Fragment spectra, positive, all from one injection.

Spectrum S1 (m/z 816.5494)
strong (10-100%): m/z 184.0512	486.3347 [C26H49NO5P+]	535.3900 [C32H56O4P+]	550.4514	675.5378 [C41H74NO4P+•]	718.6174	753.5486 [C46H76NO5P+•]
weak (0-10%): m/z 624.6010
Annotation: Level 3: PE 42:8 | C47H78NO8P | [M+H]+. Observed at 52.8 min.

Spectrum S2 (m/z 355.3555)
strong (10-100%): m/z 95.0855 [C7H11+]	97.0648 [C6H9O+]	97.1011 [C7H13+]	101.0596 [C5H9O2+]	103.0753 [C5H11O2+]	107.0855 [C8H11+]	109.1011 [C8H13+]	111.0803 [C7H11O+]	117.0909 [C6H13O2+]	121.1010 [C9H13+]	125.0959 [C8H13O+]	131.1064 [C7H15O2+]	135.1166 [C10H15+]	139.1116 [C9H15O+]	145.1220 [C8H17O2+]	149.1324 [C11H17+]	153.1273 [C10H17O+]	163.1478 [C12H19+ (loss of C11H28O2)]	167.1429 [C11H19O+ (loss of C12H28O)]	173.1534 [C10H21O2+ (loss of C13H26)]	177.1632 [C13H21+ (loss of C10H26O2)]	187.1690 [C11H23O2+ (loss of C12H24)]	201.1847 [C12H25O2+ (loss of C11H22)]	215.2000 [C13H27O2+ (loss of C10H20)]	229.2157 [C14H29O2+ (loss of C9H18)]	243.2314 [C15H31O2+ (loss of C8H16)]	271.2628 [C17H35O2+ (loss of C6H12)]	355.3565 [precursor]
Annotation: The ion is C23H47O2+. Confidence 0.99. Observed at 55.9 min.

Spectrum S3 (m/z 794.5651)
strong (10-100%): m/z 95.0855 [C7H11+]	341.3047 [C21H41O3+]	653.5493 [C43H73O4+ (loss of C2H8NO4P)]
weak (0-10%): m/z 91.0541 [C7H7+]	93.0697 [C7H9+]	97.1012 [C7H13+]	105.0699 [C8H9+]	107.0856 [C8H11+]	109.1009 [C8H13+]	117.0695	119.0855 [C9H11+]	121.1010	123.1166 [C9H15+]	131.0854 [C10H11+]	133.1008 [C10H13+]	147.1168	184.0727 [C5H15NO4P+]	203.1799 [C15H23+]	267.2677 [C18H35O+]	356.2934 [C24H38NO+]	387.2889
Annotation: The ion is C45H81NO8P+. Confidence 1.00. Observed at 57.2 min.

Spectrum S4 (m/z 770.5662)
strong (10-100%): m/z 95.0853 [C7H11+]	107.0856 [C8H11+]	109.1011 [C8H13+]	184.0729 [C5H15NO4P+]	629.5490 [C41H73O4+ (loss of C2H8NO4P)]
weak (0-10%): m/z 93.0698 [C7H9+]	97.1012 [C7H13+]	104.0896	119.0854 [C9H11+]	121.1005 [C9H13+]	135.1167 [C10H15+]	163.1478 [C12H19+]	238.9586	240.0756	242.2382	315.8705	320.8597	332.2917	341.3035 [C21H41O3+]	379.9653	410.1943	519.4297	534.9329	580.8799	595.3654	734.1132	750.4829
Annotation: The ion is C43H81NO8P+. Confidence 1.00. Observed at 57.2 min.

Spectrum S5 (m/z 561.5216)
strong (10-100%): m/z 91.0541 [C7H7+]	93.0698 [C7H9+]	95.0855 [C7H11+]	97.0647 [C6H9O+]	97.1011 [C7H13+]	107.0856 [C8H11+]	109.1011 [C8H13+]	111.1169 [C8H15+]	119.0853 [C9H11+]	121.1010 [C9H13+]	123.1166 [C9H15+]	133.1010 [C10H13+]	135.1167 [C10H15+]	149.1323 [C11H17+]	279.2675 [C19H35O+]	561.5281 [precursor]
weak (0-10%): m/z 105.0697 [C8H9+]	123.0811 [C8H11O+]	125.0951 [C8H13O+]	132.9792	137.1316 [C10H17+]	142.8223	147.1169 [C11H15+]	161.1316 [C12H17+]	163.1486 [C12H19+]	282.2794	403.7487	543.5106 [C37H67O2+ (loss of H2O)]
Annotation: Best ion formula, uncertain: C37H69O3+. Confidence 0.87. Observed at 57.2 min.

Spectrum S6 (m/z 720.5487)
strong (10-100%): m/z 95.0856 [C7H11+]	184.0733 [C5H15NO4P+]	579.5348 [C37H71O4+ (loss of C2H8NO4P)]	580.5383
weak (0-10%): m/z 97.1013 [C7H13+]	109.1012 [C8H13+]	111.1169	123.1168 [C9H15+]	137.1325	239.2369 [C16H31O+]	267.2682 [C18H35O+]	282.2792 [C18H36NO+]	313.2736	341.3049
Annotation: The ion is C39H79NO8P+. Confidence 0.99. Observed at 57.7 min.

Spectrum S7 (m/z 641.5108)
strong (10-100%): m/z 95.0855 [C7H11+]	109.1011 [C8H13+]	213.1635 [C16H21+]	227.1792 [C17H23+]	269.2262 [C20H29+]	283.2416 [C21H31+]	293.2257 [C22H29+]	311.2366 [C22H31O+]	313.2733 [C19H37O3+]	641.5132 [precursor]
weak (0-10%): m/z 119.0853 [C9H11+]	121.1011 [C9H13+]	123.1167 [C9H15+]	131.0854 [C10H11+]	145.1008 [C11H13+]	161.1322 [C12H17+]	171.1167 [C13H15+]	173.1321 [C13H17+]	175.1472 [C13H19+]	185.1321 [C14H17+]	199.1476 [C15H19+]	201.1637 [C15H21+]	211.1476 [C16H19+]	215.1791 [C16H23+]	223.1478 [C17H19+]	225.1628 [C17H21+]	241.1582 [C17H21O+]	385.2738 [C25H37O3+]
Annotation: Best ion formula, uncertain: C41H69O5+. Observed at 57.9 min.

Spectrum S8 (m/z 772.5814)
strong (10-100%): m/z 95.0854 [C7H11+]	109.1010 [C8H13+]	184.0731 [C5H15NO4P+]	293.2837 [C20H37O+]	631.5656 [C41H75O4+ (loss of C2H8NO4P)]
weak (0-10%): m/z 97.1013 [C7H13+]	120.9665	123.1171 [C9H15+]	135.1176 [C10H15+]	149.1326 [C11H17+]	185.8106	201.0343	265.2514 [C18H33O+]	329.9859	336.3259 [C22H42NO+]	339.2932	342.3111	450.8595	488.3067	655.5449	657.9092	658.1157
Annotation: The ion is C43H83NO8P+. Likely class: Glycerophospholipids. Confidence 1.00. Observed at 58.1 min.

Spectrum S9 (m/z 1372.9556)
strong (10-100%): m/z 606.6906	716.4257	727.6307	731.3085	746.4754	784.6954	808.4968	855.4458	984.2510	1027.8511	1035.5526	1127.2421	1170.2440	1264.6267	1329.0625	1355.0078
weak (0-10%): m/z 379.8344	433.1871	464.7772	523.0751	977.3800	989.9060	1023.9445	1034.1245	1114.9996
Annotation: Not annotated. Observed at 58.2 min.

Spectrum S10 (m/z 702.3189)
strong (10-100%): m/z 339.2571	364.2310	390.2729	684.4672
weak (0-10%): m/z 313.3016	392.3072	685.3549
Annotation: Level 4: C37H41F2N7O5 | [M+H]+. Observed at 58.8 min.

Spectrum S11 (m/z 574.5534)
strong (10-100%): m/z 250.2529 [C17H32N+]	262.2530 [C18H32N+]	280.2633 [C18H34NO+]
weak (0-10%): m/z 290.2842 [C20H36N+]
Annotation: The ion is C38H72NO2+. Confidence 1.00. Observed at 59.0 min.

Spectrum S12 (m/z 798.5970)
strong (10-100%): m/z 95.0855 [C7H11+]	184.0730 [C5H15NO4P+]	657.5831 [C43H77O4+ (loss of C2H8NO4P)]
weak (0-10%): m/z 91.0540 [C7H7+]	93.0695 [C7H9+]	97.1012	107.0858 [C8H11+]	109.1009 [C8H13+]	119.0850	121.1015 [C9H13+]	123.1163	124.9995 [C2H6O4P+]	135.1159 [C10H15+]	185.0764	186.0778	341.3049
Annotation: The ion is C45H85NO8P+. Confidence 1.00. Observed at 59.9 min.

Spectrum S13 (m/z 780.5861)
strong (10-100%): m/z 91.0542 [C7H7+]	93.0700 [C7H9+]	95.0855 [C7H11+]	119.0855 [C9H11+]	120.9658	121.1009 [C9H13+]	129.0545 [C6H9O3+]	131.0853 [C10H11+]	133.1009 [C10H13+]	164.0081	203.1788 [C15H23+]	269.2262 [C20H29+]	322.3462 [C22H44N+]	361.2729 [C23H37O3+]	389.3047 [C25H41O3+]	392.2921 [C20H43NO4P+]	420.3233 [C22H47NO4P+]	737.5422
weak (0-10%): m/z 107.0856 [C8H11+]	109.1013 [C8H13+]	135.1168 [C10H15+]	145.1012 [C11H13+]	147.1169 [C11H15+]	157.1009 [C12H13+]	161.1319 [C12H17+]	294.3148 [C20H40N+]	617.5842 [C41H77O3+ (loss of C4H6NO4P)]	639.5632
Annotation: [M+H]+ of PE O-40:5, C45H82NO7P. Confidence 0.95. Observed at 60.6 min.

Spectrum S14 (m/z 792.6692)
strong (10-100%): m/z 252.2685 [C17H34N+]	264.2685 [C18H34N+]	265.2719	282.2790 [C18H36NO+]
weak (0-10%): m/z 614.6237 [C42H80NO+ (loss of C6H10O6)]	630.6180
Annotation: C48H90NO7+; most likely C48H91NO8 as [M+H-H2O]+. No structure assigned. Likely class: Sphingolipids. Confidence 0.99. Observed at 60.7 min.

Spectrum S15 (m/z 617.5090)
strong (10-100%): m/z 95.0855 [C7H11+]	313.2729 [C19H37O3+]	339.2886 [C21H39O3+]	617.5079 [precursor]
weak (0-10%): m/z 97.1006 [C7H13+]	107.9980	109.1012 [C8H13+]	121.1017 [C9H13+]	123.1165 [C9H15+]	133.1203	160.0683	166.0234	175.9616	182.0347	184.0330	208.0683	220.2287	249.0974	250.2506	257.2460	264.2682	305.2478 [C20H33O2+]	335.2548 [C19H36NaO3+]	361.2692
Annotation: Best ion formula, uncertain: C37H70NaO5+. Observed at 61.1 min.

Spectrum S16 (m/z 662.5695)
strong (10-100%): m/z 95.0855 [C7H11+]	119.0854 [C9H11+]	203.1791 [C15H23+]	269.2261 [C20H29+]	287.2363 [C20H31O+]	341.3045 [C21H41O3+]	361.2733 [C23H37O3+]
weak (0-10%): m/z 91.0542 [C7H7+]	93.0705 [C7H9+]	97.1013 [C7H13+]	105.0699 [C8H9+]	107.0850 [C8H11+]	109.1013 [C8H13+]	117.0699 [C9H9+]	121.1009 [C9H13+]	123.1166 [C9H15+]	131.0858 [C10H11+]	133.1012 [C10H13+]	135.1174 [C10H15+]	147.1163 [C11H15+]	157.1017 [C12H13+]	161.1323 [C12H17+]	171.1160 [C13H15+]	175.1476 [C13H19+]	185.1319 [C14H17+]	189.1633 [C14H21+]	199.1472 [C15H19+]	259.2050 [C18H27O+]
Annotation: [M+NH4]+ of DG 18:0_20:4, C41H72O5; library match, given at the level the spectrum supports. Observed at 61.3 min.

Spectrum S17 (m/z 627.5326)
strong (10-100%): m/z 91.0542 [C7H7+]	95.0855 [C7H11+]	97.1011 [C7H13+]	105.0698 [C8H9+]	109.1011 [C8H13+]	119.0855 [C9H11+]	123.1167 [C9H15+]	131.0853 [C10H11+]	133.1011 [C10H13+]	145.1010 [C11H13+]	157.1010 [C12H13+]	185.1321 [C14H17+]	189.1635 [C14H21+]	203.1791 [C15H23+]	269.2260 [C20H29+]	287.2368 [C20H31O+]	341.3044 [C21H41O3+]	627.5342 [precursor]
weak (0-10%): m/z 117.0698 [C9H9+]	147.1167 [C11H15+]	161.0960 [C11H13O+]	161.1322 [C12H17+]	171.1165 [C13H15+]	175.1115 [C12H15O+]	175.1478 [C13H19+]	243.2104 [C18H27+]	267.2678 [C18H35O+]	395.3152 [C24H43O4+]
Annotation: C41H71O4+; most likely C41H72O5 as [M+H-H2O]+. No structure assigned. Confidence 0.93. Observed at 61.4 min.

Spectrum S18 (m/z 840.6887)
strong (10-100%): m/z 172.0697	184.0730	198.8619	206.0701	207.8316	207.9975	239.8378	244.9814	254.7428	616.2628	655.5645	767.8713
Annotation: Unknown. Observed at 61.5 min.

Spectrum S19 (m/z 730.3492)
strong (10-100%): m/z 339.2891	367.3205	392.2922	730.3511 [precursor]
weak (0-10%): m/z 95.0854 [C7H11+]	121.1008	184.0733	265.2510	294.3146	364.2614
Annotation: Formula C39H45F2N7O5 ([M+H]+), rings plus double bonds: 20. No structure assigned. Observed at 61.8 min.

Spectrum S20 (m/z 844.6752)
strong (10-100%): m/z 184.0732 [C5H15NO4P+]
weak (0-10%): m/z 124.9998
Annotation: C48H95NO8P+; most likely C48H94NO8P as [M+H]+. No structure assigned. Likely class: Glycerophospholipids. Confidence 0.94. Observed at 63.1 min.

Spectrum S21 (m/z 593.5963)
strong (10-100%): m/z 265.2522 [C18H33O+]	282.2788 [C18H36NO+]	284.2946 [C18H38NO+]	309.3261 [C20H41N2+]	310.3102 [C20H40NO+]	327.3365 [C20H43N2O+]
weak (0-10%): m/z 95.0855 [C7H11+]	97.1012	109.1013 [C8H13+]	123.1171	247.2415 [C18H31+]
Annotation: C38H77N2O2+; most likely C38H76N2O2 as [M+H]+. No structure assigned. Confidence 0.99. Observed at 64.6 min.
Candidates for C38H76N2O2 [M+H]+, with the chance of each: N-[1-(octadecanoylamino)ethyl]octadecanamide, CCCCCCCCCCCCCCCCCC(=O)NC(C)NC(=O)CCCCCCCCCCCCCCCCC: 0.38 | something else: 0.62

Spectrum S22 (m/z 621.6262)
strong (10-100%): m/z 309.3264 [C20H41N2+]	310.3102 [C20H40NO+]	327.3369 [C20H43N2O+]	337.3575 [C22H45N2+]	338.3412 [C22H44NO+]	355.3679 [C22H47N2O+]
weak (0-10%): m/z 121.1011	282.2789 [C18H36NO+]	366.3725
Annotation: C40H81N2O2+; most likely C40H80N2O2 as [M+H]+. No structure assigned. Confidence 0.99. Observed at 64.7 min.
Candidates for C40H80N2O2 [M+H]+, with the chance of each: CCCCCCCCCCCCCCCCCCCC(=O)NCCNC(=O)CCCCCCCCCCCCCCCCC (in silico): 0.21 | something else: 0.79

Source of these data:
Species: Mus musculus
Acquired on: LTQ Orbitrap Velos
Extract: MPLEx chloroform/methanol, lipid phase
Strain: C57BL/6J
Material: brain cortex
Method: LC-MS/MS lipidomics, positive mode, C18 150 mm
Time: 6 days
Treatment: West Nile virus E218A mutant
Data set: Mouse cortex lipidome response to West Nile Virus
